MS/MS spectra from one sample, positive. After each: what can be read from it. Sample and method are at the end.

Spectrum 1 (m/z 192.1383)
58.065 : 147 C3H8N+ loss of C9H10O
105.070 : 104 C8H9+ loss of C4H9NO
133.065 : 520 C9H9O+ loss of C3H9N
192.138 : 999 C12H18NO+ precursor
-> The ion is C12H18NO+. Retention time: 131 s.
Candidates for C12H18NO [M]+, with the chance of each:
- 30% (4-acetylphenyl)methyl-trimethylazanium, CC(=O)c1ccc(C[N+](C)(C)C)cc1
- 70% none of these

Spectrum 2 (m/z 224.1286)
58.065 : 87 C3H8N+ loss of C9H10O3
60.081 : 57 C3H10N+ loss of C9H8O3
72.937 : 18
79.054 : 58 C6H7+ loss of C6H11NO3
90.948 : 11
91.054 : 31 C7H7+ loss of C5H11NO3
93.070 : 182 C7H9+ loss of C5H9NO3
97.969 : 6
113.964 : 61
119.049 : 40 C8H7O+ loss of C4H11NO2
121.065 : 169 C8H9O+ loss of C4H9NO2
131.974 : 20
136.076 : 22 C8H10NO+ loss of C4H8O2
141.959 : 76
152.071 : 6
155.975 : 15
159.969 : 83
160.076 : 9
162.091 : 12 C10H12NO+ loss of C2H6O2
164.034 : 7
164.070 : 17 C9H10NO2+ loss of C3H8O
165.055 : 300 C9H9O3+ loss of C3H9N
166.087 : 6
177.956 : 9
178.049 : 10
178.086 : 59 C10H12NO2+ loss of C2H6O
180.101 : 15 C10H14NO2+ loss of C2H4O
188.071 : 6
188.107 : 7
196.062 : 9
196.096 : 53 C10H14NO3+ loss of C2H4
200.972 : 19
206.044 : 19
206.081 : 144
206.115 : 22
224.128 : 999 C12H18NO3+ precursor
-> The ion is C12H18NO3+. Retention time: 139 s.

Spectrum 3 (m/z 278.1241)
61.029 : 423 C2H5O2+
70.029 : 25
74.060 : 24
82.065 : 37
83.049 : 60 C5H7O+ loss of C6H13NO6
84.045 : 26
86.060 : 19
87.044 : 170 C4H7O2+ loss of C7H13NO5
90.055 : 93 C3H8NO2+ loss of C8H12O5
100.076 : 46 C5H10NO+ loss of C6H10O6
102.055 : 21
110.060 : 154 C6H8NO+ loss of C5H12O6
111.044 : 207 C6H7O2+ loss of C5H13NO5
115.039 : 362 C5H7O3+ loss of C6H13NO4
128.071 : 991 C6H10NO2+ loss of C5H10O5
132.066 : 37
138.055 : 17
146.081 : 510 C6H12NO3+ loss of C5H8O4
154.086 : 47 C8H12NO2+ loss of C3H8O5
172.097 : 27
174.076 : 23
182.081 : 41 C9H12NO3+ loss of C2H8O4
188.091 : 18
197.044 : 45 C9H9O5+ loss of C2H11NO2
197.081 : 19
200.092 : 196 C9H14NO4+ loss of C2H6O3
215.055 : 34
218.102 : 168 C9H16NO5+ loss of C2H4O2
225.040 : 21
225.076 : 24
242.102 : 999 C11H16NO5+ loss of 2 H2O
243.051 : 52
243.087 : 34
260.113 : 210 C11H18NO6+ loss of H2O
261.063 : 18
261.098 : 16
-> C11H20NO7+; most likely C11H19NO7 as [M+H]+. No structure assigned. Retention time: 142 s.

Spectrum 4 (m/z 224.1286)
58.065 : 89 C3H8N+ loss of C9H10O3
60.081 : 55 C3H10N+ loss of C9H8O3
72.937 : 12
79.054 : 57 C6H7+ loss of C6H11NO3
90.948 : 8
91.054 : 32 C7H7+ loss of C5H11NO3
93.070 : 170 C7H9+ loss of C5H9NO3
95.049 : 5
97.029 : 5
113.964 : 42
119.049 : 41 C8H7O+ loss of C4H11NO2
121.065 : 130 C8H9O+ loss of C4H9NO2
131.974 : 15
134.096 : 8
141.959 : 53
150.092 : 5
152.071 : 6
155.975 : 15
156.983 : 7
159.969 : 60
160.075 : 10
162.091 : 9
164.070 : 13 C9H10NO2+ loss of C3H8O
165.055 : 303 C9H9O3+ loss of C3H9N
166.086 : 5
177.956 : 12
178.086 : 35 C10H12NO2+ loss of C2H6O
180.101 : 10
196.058 : 6
196.095 : 6
200.972 : 23
206.046 : 9
206.080 : 68
206.102 : 9
206.119 : 12
224.128 : 999 C12H18NO3+ precursor
-> The ion is C12H18NO3+. Retention time: 131 s.

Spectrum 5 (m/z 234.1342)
55.055 : 26
58.065 : 17
59.049 : 47 C3H7O+ loss of C7H13NO4
60.056 : 43
70.065 : 19
81.070 : 24
86.060 : 16
86.096 : 16
88.076 : 23
90.092 : 48 C4H12NO+ loss of C6H8O4
96.081 : 19
98.097 : 179 C6H12N+ loss of C4H8O5
99.044 : 74 C5H7O2+ loss of C5H13NO3
100.112 : 17
101.024 : 22
101.060 : 978 C5H9O2+ loss of C5H11NO3
106.086 : 29
111.044 : 27
114.092 : 46 C6H12NO+ loss of C4H8O4
116.107 : 84 C6H14NO+ loss of C4H6O4
134.117 : 31
138.128 : 17
145.050 : 722 C6H9O4+ loss of C4H11NO
146.117 : 24
155.070 : 32
156.138 : 268 C9H18NO+ loss of CH2O4
172.133 : 27
173.081 : 56 C8H13O4+ loss of C2H7NO
174.114 : 22
174.149 : 999
175.087 : 230
190.098 : 18
216.102 : 17
216.159 : 79
217.108 : 155 C10H17O5+ loss of NH3
234.134 : 582 C10H20NO5+ precursor
-> The ion is C10H20NO5+. Retention time: 139 s.

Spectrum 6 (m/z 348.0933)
136.062 : 74
149.059 : 93 C9H9O2+ loss of C4H9NO8
161.060 : 78 C10H9O2+ loss of C3H9NO8
175.076 : 69 C11H11O2+ loss of C2H7NO8
177.055 : 150 C10H9O3+ loss of C3H9NO7
179.070 : 69 C10H11O3+ loss of C3H7NO7
193.049 : 154 C10H9O4+ loss of C3H9NO6
195.064 : 107
203.033 : 108
205.050 : 191 C11H9O4+ loss of C2H9NO6
205.086 : 99 C12H13O3+ loss of CH5NO7
207.065 : 82 C11H11O4+ loss of C2H7NO6
221.045 : 228 C11H9O5+ loss of C2H9NO5
221.080 : 134 C12H13O4+ loss of CH5NO6
223.060 : 139 C11H11O5+ loss of C2H7NO5
231.066 : 70
233.045 : 72 C12H9O5+ loss of CH9NO5
239.055 : 172 C11H11O6+ loss of C2H7NO4
249.040 : 385 C12H9O6+ loss of CH9NO4
249.076 : 259
253.070 : 90 C12H13O6+ loss of CH5NO4
267.050 : 639 C12H11O7+ loss of CH7NO3
267.087 : 291
277.035 : 190 C13H9O7+ loss of H9NO3
277.071 : 209
277.108 : 76
285.061 : 400 C12H13O8+ loss of CH5NO2
285.096 : 146
295.045 : 658 C13H11O8+ loss of 2 H2O + NH3
295.081 : 430
295.117 : 95
313.056 : 999 C13H13O9+ loss of H2O + NH3
313.092 : 563
313.130 : 70
331.066 : 371 C13H15O10+ loss of NH3
331.103 : 180
-> C13H18NO10+; most likely C13H14O10 as [M+NH4]+. No structure assigned. Class: Carboxylic acids and derivatives. Retention time: 143 s.

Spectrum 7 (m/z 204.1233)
56.050 : 25 C3H6N+ loss of C6H12O4
58.065 : 37 C3H8N+ loss of C6H10O4
59.049 : 16 C3H7O+ loss of C6H11NO3
70.065 : 26 C4H8N+ loss of C5H10O4
72.081 : 9
74.060 : 15 C3H8NO+ loss of C6H10O3
81.070 : 12
84.081 : 13
86.060 : 19 C4H8NO+ loss of C5H10O3
87.044 : 35 C4H7O2+ loss of C5H11NO2
97.065 : 11
98.097 : 330 C6H12N+ loss of C3H6O4
100.076 : 8
101.060 : 125 C5H9O2+ loss of C4H9NO2
112.076 : 15 C6H10NO+ loss of C3H8O3
114.091 : 10
116.071 : 9
116.107 : 79 C6H14NO+ loss of C3H4O3
126.055 : 12
126.091 : 27 C7H12NO+ loss of C2H6O3
127.099 : 10
132.102 : 27 C6H14NO2+ loss of C3H4O2
138.055 : 12
143.070 : 26 C7H11O3+ loss of C2H7NO
144.066 : 14 C6H10NO3+ loss of C3H8O
144.102 : 111 C7H14NO2+ loss of C2H4O2
156.138 : 10
158.081 : 11
158.117 : 14 C8H16NO2+ loss of CH2O2
162.112 : 11
168.102 : 12
169.110 : 120
174.149 : 44
186.078 : 13
186.112 : 158 C9H16NO3+ loss of H2O
204.123 : 999 C9H18NO4+ precursor
-> The ion is C9H18NO4+. Retention time: 134 s.

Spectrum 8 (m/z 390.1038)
173.060 : 68 C11H9O2+
193.049 : 69 C10H9O4+ loss of C5H11NO7
201.055 : 98 C12H9O3+ loss of C3H11NO8
203.070 : 66 C12H11O3+ loss of C3H9NO8
205.049 : 98 C11H9O4+ loss of C4H11NO7
207.065 : 65 C11H11O4+ loss of C4H9NO7
217.050 : 106 C12H9O4+ loss of C3H11NO7
219.065 : 156 C12H11O4+ loss of C3H9NO7
221.045 : 87 C11H9O5+ loss of C4H11NO6
229.049 : 68 C13H9O4+ loss of C2H11NO7
231.066 : 68 C13H11O4+ loss of C2H9NO7
235.061 : 125 C12H11O5+ loss of C3H9NO6
245.045 : 134 C13H9O5+ loss of C2H11NO6
247.061 : 149 C13H11O5+ loss of C2H9NO6
249.039 : 111 C12H9O6+ loss of C3H11NO5
263.055 : 290 C13H11O6+ loss of C2H9NO5
265.071 : 81 C13H13O6+ loss of C2H7NO5
267.050 : 65 C12H11O7+ loss of C3H9NO4
273.040 : 133 C14H9O6+ loss of CH11NO5
273.076 : 69
275.055 : 68 C14H11O6+ loss of CH9NO5
281.065 : 177 C13H13O7+ loss of C2H7NO4
291.050 : 421 C14H11O7+ loss of CH9NO4
291.087 : 155
293.066 : 65 C14H13O7+ loss of CH7NO4
295.045 : 72 C13H11O8+ loss of C2H9NO3
309.061 : 646 C14H13O8+ loss of CH7NO3
309.097 : 135
319.045 : 269 C15H11O8+ loss of H9NO3
319.081 : 126
327.071 : 254 C14H15O9+ loss of CH5NO2
337.056 : 830 C15H13O9+ loss of 2 H2O + NH3
337.093 : 243
355.066 : 999 C15H15O10+ loss of H2O + NH3
355.104 : 190
373.077 : 325 C15H17O11+ loss of NH3
-> The ion is C15H20NO11+. Retention time: 133 s.

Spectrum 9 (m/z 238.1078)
58.065 : 24 C3H8N+ loss of C9H8O4
60.081 : 34 C3H10N+ loss of C9H6O4
87.044 : 17 C4H7O2+ loss of C8H9NO2
88.076 : 10
94.065 : 10
105.070 : 9
119.049 : 19 C8H7O+ loss of C4H9NO3
124.075 : 12
133.065 : 26 C9H9O+ loss of C3H7NO3
138.055 : 20 C7H8NO2+ loss of C5H8O2
148.075 : 19 C9H10NO+ loss of C3H6O3
149.060 : 30 C9H9O2+ loss of C3H7NO2
150.091 : 10
152.070 : 31 C8H10NO2+ loss of C4H6O2
160.075 : 10
161.059 : 35 C10H9O2+ loss of C2H7NO2
164.070 : 15 C9H10NO2+ loss of C3H6O2
166.086 : 13
174.055 : 11
174.091 : 16 C11H12NO+ loss of CH2O2 + H2O
176.070 : 23 C10H10NO2+ loss of C2H6O2
176.107 : 18 C11H14NO+ loss of CH2O3
178.085 : 19 C10H12NO2+ loss of C2H4O2
179.070 : 77 C10H11O3+ loss of C2H5NO
192.065 : 40
192.101 : 84 C11H14NO2+ loss of CH2O2
193.097 : 10
194.080 : 12
194.118 : 15 C11H16NO2+ loss of CO2
202.086 : 19 C12H12NO2+ loss of 2 H2O
210.076 : 29 C10H12NO4+ loss of C2H4
220.060 : 59
220.097 : 327 C12H14NO3+ loss of H2O
220.133 : 21
221.093 : 11
238.107 : 999 C12H16NO4+ precursor
-> C12H16NO4+; most likely C12H15NO4 as [M+H]+. No structure assigned. Retention time: 134 s.

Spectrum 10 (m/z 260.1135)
58.065 : 10
61.029 : 408 C2H5O2+ loss of C9H13NO4
70.029 : 25
72.081 : 17
74.060 : 21
82.065 : 50 C5H8N+ loss of C6H10O6
83.049 : 67 C5H7O+ loss of C6H11NO5
84.045 : 47 C4H6NO+ loss of C7H12O5
86.060 : 24
87.044 : 59 C4H7O2+ loss of C7H11NO4
90.055 : 143 C3H8NO2+ loss of C8H10O4
98.060 : 13
100.076 : 56 C5H10NO+ loss of C6H8O5
102.055 : 43 C4H8NO2+ loss of C7H10O4
110.060 : 175 C6H8NO+ loss of C5H10O5
111.044 : 235 C6H7O2+ loss of C5H11NO4
114.055 : 11
115.039 : 335 C5H7O3+ loss of C6H11NO3
128.071 : 999 C6H10NO2+ loss of C5H8O4
129.055 : 14
132.066 : 40
138.055 : 17
146.081 : 115 C6H12NO3+ loss of C5H6O3
154.086 : 50 C8H12NO2+ loss of C3H6O4
158.081 : 19
172.097 : 54 C8H14NO3+ loss of C3H4O3
174.076 : 37
182.081 : 43 C9H12NO3+ loss of C2H6O3
196.060 : 11
200.091 : 250 C9H14NO4+ loss of C2H4O2
218.102 : 291 C9H16NO5+ loss of C2H2O
224.055 : 11
224.091 : 16
225.076 : 13
242.102 : 644 C11H16NO5+ loss of H2O
260.113 : 217 C11H18NO6+ precursor
-> The ion is C11H18NO6+. Retention time: 141 s.

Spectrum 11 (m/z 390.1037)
173.060 : 72 C11H9O2+
175.075 : 72 C11H11O2+
177.055 : 82 C10H9O3+
189.055 : 71 C11H9O3+
201.055 : 101 C12H9O3+ loss of C3H11NO8
205.050 : 89 C11H9O4+ loss of C4H11NO7
217.050 : 134 C12H9O4+ loss of C3H11NO7
219.065 : 125 C12H11O4+ loss of C3H9NO7
221.045 : 104 C11H9O5+ loss of C4H11NO6
235.061 : 121 C12H11O5+ loss of C3H9NO6
245.045 : 182 C13H9O5+ loss of C2H11NO6
245.082 : 78 C14H13O4+ loss of CH7NO7
247.060 : 141 C13H11O5+ loss of C2H9NO6
249.040 : 133 C12H9O6+ loss of C3H11NO5
263.055 : 312 C13H11O6+ loss of C2H9NO5
263.091 : 95 C14H15O5+ loss of CH5NO6
265.070 : 135 C13H13O6+ loss of C2H7NO5
267.050 : 99 C12H11O7+ loss of C3H9NO4
273.039 : 119 C14H9O6+ loss of CH11NO5
273.075 : 85
277.035 : 90 C13H9O7+ loss of C2H11NO4
281.066 : 189 C13H13O7+ loss of C2H7NO4
291.050 : 409 C14H11O7+ loss of CH9NO4
291.086 : 196
295.046 : 80 C13H11O8+ loss of C2H9NO3
309.061 : 584 C14H13O8+ loss of CH7NO3
309.097 : 183
319.045 : 318 C15H11O8+ loss of H9NO3
319.082 : 178
327.071 : 402 C14H15O9+ loss of CH5NO2
337.056 : 782 C15H13O9+ loss of 2 H2O + NH3
337.093 : 351
355.066 : 999 C15H15O10+ loss of H2O + NH3
355.104 : 335
373.074 : 338
373.114 : 91
-> C15H20NO11+; most likely C15H16O11 as [M+NH4]+. No structure assigned. Retention time: 140 s.

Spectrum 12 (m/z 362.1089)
165.054 : 72 C9H9O3+ loss of C5H11NO7
177.055 : 81 C10H9O3+ loss of C4H11NO7
179.070 : 55 C10H11O3+ loss of C4H9NO7
189.054 : 87 C11H9O3+ loss of C3H11NO7
191.070 : 130 C11H11O3+ loss of C3H9NO7
193.049 : 100 C10H9O4+ loss of C4H11NO6
207.065 : 136 C11H11O4+ loss of C3H9NO6
217.050 : 109 C12H9O4+ loss of C2H11NO6
219.065 : 169 C12H11O4+ loss of C2H9NO6
221.044 : 103 C11H9O5+ loss of C3H11NO5
235.060 : 215 C12H11O5+ loss of C2H9NO5
237.075 : 88 C12H13O5+ loss of C2H7NO5
239.055 : 76 C11H11O6+ loss of C3H9NO4
245.045 : 100 C13H9O5+ loss of CH11NO5
245.081 : 87
249.039 : 86 C12H9O6+ loss of C2H11NO4
253.071 : 170 C12H13O6+ loss of C2H7NO4
263.055 : 383 C13H11O6+ loss of CH9NO4
263.091 : 106
265.070 : 98 C13H13O6+ loss of CH7NO4
267.049 : 92 C12H11O7+ loss of C2H9NO3
281.066 : 583 C13H13O7+ loss of CH7NO3
281.102 : 91
285.060 : 58 C12H13O8+ loss of C2H7NO2
291.050 : 234 C14H11O7+ loss of H9NO3
291.087 : 144
299.040 : 57 C12H11O9+ loss of C2H9NO
299.077 : 329 C13H15O8+ loss of CH5NO2
309.061 : 719 C14H13O8+ loss of 2 H2O + NH3
309.097 : 201
327.035 : 78
327.071 : 999 C14H15O9+ loss of H2O + NH3
327.108 : 248
344.088 : 63
345.081 : 312 C14H17O10+ loss of NH3
345.118 : 70
-> C14H20NO10+; most likely C14H16O10 as [M+NH4]+. No structure assigned. Retention time: 140 s.

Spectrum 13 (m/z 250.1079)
58.065 : 17 C3H8N+ loss of C10H8O4
59.049 : 26 C3H7O+ loss of C10H9NO3
70.065 : 13 C4H8N+ loss of C9H8O4
86.060 : 12 C4H8NO+ loss of C9H8O3
98.097 : 34 C6H12N+ loss of C7H4O4
101.060 : 177 C5H9O2+ loss of C8H7NO2
111.044 : 15 C6H7O2+ loss of C7H9NO2
116.107 : 21
147.081 : 12 C10H11O+ loss of C3H5NO3
156.139 : 36
160.112 : 15 C11H14N+ loss of C2H2O4
168.066 : 11 C8H10NO3+ loss of C5H6O
169.050 : 10 C8H9O4+ loss of C5H7N
169.086 : 16 C9H13O3+ loss of C4H3NO
174.149 : 92
176.071 : 10 C10H10NO2+ loss of C3H6O2
187.060 : 10
188.128 : 26
190.085 : 14 C11H12NO2+ loss of C2H4O2
191.070 : 50 C11H11O3+ loss of C2H5NO
197.081 : 23 C10H13O4+ loss of C3H3N
204.064 : 18
204.102 : 40 C12H14NO2+ loss of CH2O2
206.117 : 30 C12H16NO2+ loss of CO2
206.154 : 12
214.086 : 11 C13H12NO2+ loss of 2 H2O
215.055 : 19
215.092 : 18
215.151 : 16
232.058 : 23
232.096 : 84 C13H14NO3+ loss of H2O
232.117 : 13
232.154 : 77
232.192 : 13
233.057 : 14
250.108 : 999 C13H16NO4+ precursor
-> The ion is C13H16NO4+. Retention time: 138 s.

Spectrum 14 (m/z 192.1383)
58.065 : 139 C3H8N+ loss of C9H10O
105.070 : 104 C8H9+ loss of C4H9NO
133.065 : 519 C9H9O+ loss of C3H9N
192.138 : 999 C12H18NO+ precursor
-> The ion is C12H18NO+. Retention time: 144 s.
Candidates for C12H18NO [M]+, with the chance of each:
- 30% (4-acetylphenyl)methyl-trimethylazanium, CC(=O)c1ccc(C[N+](C)(C)C)cc1
- 70% none of these

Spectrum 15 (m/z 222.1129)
58.065 : 79 C3H8N+ loss of C9H8O3
59.073 : 9
60.081 : 21 C3H10N+ loss of C9H6O3
83.049 : 9 C5H7O+ loss of C7H9NO2
85.065 : 7 C5H9O+ loss of C7H7NO2
91.054 : 35 C7H7+ loss of C5H9NO3
95.049 : 7 C6H7O+ loss of C6H9NO2
98.097 : 32 C6H12N+ loss of C6H4O3
112.076 : 8 C6H10NO+ loss of C6H6O2
112.112 : 6
113.060 : 12 C6H9O2+ loss of C6H7NO
116.107 : 48
118.041 : 6
119.049 : 68 C8H7O+ loss of C4H9NO2
120.081 : 14 C8H10N+ loss of C4H6O3
121.089 : 18 C8H11N+•
134.096 : 13 C9H12N+ loss of C3H4O3
135.044 : 17 C8H7O2+ loss of C4H9NO
137.974 : 17
145.086 : 5 C7H13O3+ loss of C5H3N
146.117 : 6
160.112 : 16 C11H14N+ loss of CH2O3
163.039 : 97 C9H7O3+ loss of C3H9N
163.075 : 39 C10H11O2+ loss of C2H5NO
172.097 : 8 C8H14NO3+ loss of C4H2
176.070 : 10 C10H10NO2+ loss of C2H6O
176.107 : 25 C11H14NO+ loss of CH2O2
178.087 : 6 C10H12NO2+ loss of C2H4O
178.122 : 121 C11H16NO+ loss of CO2
180.101 : 6 C10H14NO2+ loss of C2H2O
192.138 : 9
194.079 : 8
204.065 : 40
204.102 : 88 C12H14NO2+ loss of H2O
204.123 : 22
222.112 : 999 C12H16NO3+ precursor
-> The ion is C12H16NO3+. Retention time: 133 s.

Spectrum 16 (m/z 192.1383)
58.065 : 154 C3H8N+ loss of C9H10O
105.070 : 107 C8H9+ loss of C4H9NO
130.123 : 8
133.065 : 550 C9H9O+ loss of C3H9N
192.138 : 999 C12H18NO+ precursor
-> The ion is C12H18NO+. Retention time: 137 s.
Candidates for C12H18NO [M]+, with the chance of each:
- 30% (4-acetylphenyl)methyl-trimethylazanium, CC(=O)c1ccc(C[N+](C)(C)C)cc1
- 70% none of these

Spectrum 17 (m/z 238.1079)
58.065 : 13 C3H8N+ loss of C9H8O4
87.044 : 13 C4H7O2+ loss of C8H9NO2
101.060 : 12 C5H9O2+ loss of C7H7NO2
133.065 : 29 C9H9O+ loss of C3H7NO3
136.076 : 14 C8H10NO+ loss of C4H6O3
138.055 : 15 C7H8NO2+ loss of C5H8O2
146.097 : 10 C10H12N+ loss of C2H4O4
149.060 : 16 C9H9O2+ loss of C3H7NO2
150.091 : 18 C9H12NO+ loss of C3H4O3
152.071 : 40 C8H10NO2+ loss of C4H6O2
161.060 : 17 C10H9O2+ loss of C2H7NO2
164.071 : 10 C9H10NO2+ loss of C3H6O2
166.086 : 17 C9H12NO2+ loss of C3H4O2
174.054 : 15 C10H8NO2+ loss of C2H8O2
174.091 : 22 C11H12NO+ loss of CH2O2 + H2O
176.070 : 17 C10H10NO2+ loss of C2H6O2
176.106 : 24 C11H14NO+ loss of CH2O3
178.049 : 29
178.086 : 31 C10H12NO2+ loss of C2H4O2
179.070 : 21 C10H11O3+ loss of C2H5NO
179.118 : 20
182.045 : 22 C8H8NO4+ loss of C4H8
192.064 : 48
192.101 : 77 C11H14NO2+ loss of CH2O2
193.097 : 11
194.079 : 15
194.118 : 20 C11H16NO2+ loss of CO2
202.086 : 16 C12H12NO2+ loss of 2 H2O
206.081 : 16 C11H12NO3+ loss of CH4O
210.075 : 17 C10H12NO4+ loss of C2H4
210.110 : 15
220.061 : 52
220.097 : 244 C12H14NO3+ loss of H2O
220.134 : 19
221.092 : 21
238.108 : 999 C12H16NO4+ precursor
-> C12H16NO4+; most likely C12H15NO4 as [M+H]+. No structure assigned. Retention time: 140 s.

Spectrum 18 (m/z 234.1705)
55.054 : 12
56.050 : 11
58.065 : 16
59.049 : 34 C3H7O+ loss of C8H17NO3
69.070 : 9
70.065 : 14
72.081 : 13
81.070 : 18
86.060 : 11
96.081 : 17
98.097 : 188 C6H12N+ loss of C5H12O4
101.024 : 13
101.060 : 798 C5H9O2+ loss of C6H15NO2
111.044 : 21
112.076 : 17
114.092 : 53 C6H12NO+ loss of C5H12O3
116.107 : 162 C6H14NO+ loss of C5H10O3
129.055 : 8
134.117 : 24
138.128 : 16
154.123 : 55 C9H16NO+ loss of C2H8O3
155.070 : 24
156.138 : 267 C9H18NO+ loss of C2H6O3
158.118 : 62 C8H16NO2+ loss of C3H8O2
159.065 : 15
172.133 : 74 C9H18NO2+ loss of C2H6O2
173.081 : 40
174.149 : 741 C9H20NO2+ loss of C2H4O2
190.122 : 10
199.060 : 8
216.103 : 9
216.124 : 11
216.160 : 225 C11H22NO3+ loss of H2O
217.107 : 106
234.170 : 999 C11H24NO4+ precursor
-> The ion is C11H24NO4+. Class: Carboxylic acids and derivatives. Retention time: 130 s.

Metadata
Study organism: Cyanobacteria
MS platform: Q Exactive
Preparation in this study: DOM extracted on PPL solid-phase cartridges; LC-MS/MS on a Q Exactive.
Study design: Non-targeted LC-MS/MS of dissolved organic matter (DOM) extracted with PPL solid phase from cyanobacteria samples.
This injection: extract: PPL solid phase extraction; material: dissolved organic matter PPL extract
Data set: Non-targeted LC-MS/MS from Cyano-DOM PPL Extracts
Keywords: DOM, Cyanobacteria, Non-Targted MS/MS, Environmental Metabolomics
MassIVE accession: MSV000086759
